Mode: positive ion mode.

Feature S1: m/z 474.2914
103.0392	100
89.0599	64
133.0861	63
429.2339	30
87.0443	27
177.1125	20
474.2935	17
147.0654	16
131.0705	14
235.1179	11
Ion C20H44NO11+, likely [M+NH4]+ of C20H40O11; structure open. It comes off at 3.9 min.
Structure candidates for C20H40O11 [M+NH4]+, most likely first: CCOC(=O)COCCOCCOCCOCCOCCOCCOCCOCCO (in silico), p=0.19 | other, p=0.81
Fragment ions: 87.0443 = C4H7O2+ | 89.0599 = C4H9O2+ | 103.0392 = C4H7O3+ | 131.0705 = C6H11O3+ | 133.0861 = C6H13O3+ | 147.0654 = C6H11O4+ | 177.1125 = C8H17O4+ | 235.1179 = C10H19O6+ | 429.2339 = C18H37O11+ loss of C2H7N | 474.2935 = C20H44NO11+ precursor

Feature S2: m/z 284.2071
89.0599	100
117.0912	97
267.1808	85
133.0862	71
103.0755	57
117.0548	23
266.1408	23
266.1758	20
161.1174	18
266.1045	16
Ion C12H30NO6+, likely [M+NH4]+ of C12H26O6; structure open. Likely class: Organooxygen compounds. It comes off at 4.0 min.
Structure candidates for C12H26O6 [M+NH4]+, most likely first: 3,6,9,12,15-Pentaoxaheptadecan-1-ol, CCOCCOCCOCCOCCOCCO, p=0.34 | other, p=0.66
Fragment ions: 89.0599 = C4H9O2+ loss of C8H21NO4 | 103.0755 = C5H11O2+ loss of C7H19NO4 | 117.0548 = C5H9O3+ loss of C7H21NO3 | 117.0912 = C6H13O2+ loss of C6H17NO4 | 133.0862 = C6H13O3+ loss of C6H17NO3 | 267.1808 = C12H27O6+ loss of NH3

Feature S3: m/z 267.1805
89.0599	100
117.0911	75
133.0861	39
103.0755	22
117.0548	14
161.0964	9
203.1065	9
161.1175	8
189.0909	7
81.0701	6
Ion C12H27O6+, likely [M+H]+ of C12H26O6; structure open. Likely class: Organooxygen compounds. It comes off at 3.9 min.
Structure candidates for C12H26O6 [M+H]+, most likely first: 3,6,9,12,15-Pentaoxaheptadecan-1-ol, CCOCCOCCOCCOCCOCCO, p=0.35 | other, p=0.65
Fragment ions: 81.0701 = C6H9+ loss of C6H18O6 | 89.0599 = C4H9O2+ loss of C8H18O4 | 103.0755 = C5H11O2+ loss of C7H16O4 | 117.0548 = C5H9O3+ loss of C7H18O3 | 117.0911 = C6H13O2+ loss of C6H14O4 | 133.0861 = C6H13O3+ loss of C6H14O3 | 161.1175 = C8H17O3+ loss of C4H10O3

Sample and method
Source given for the study: environmental samples
MS platform: Q Exactive
Material: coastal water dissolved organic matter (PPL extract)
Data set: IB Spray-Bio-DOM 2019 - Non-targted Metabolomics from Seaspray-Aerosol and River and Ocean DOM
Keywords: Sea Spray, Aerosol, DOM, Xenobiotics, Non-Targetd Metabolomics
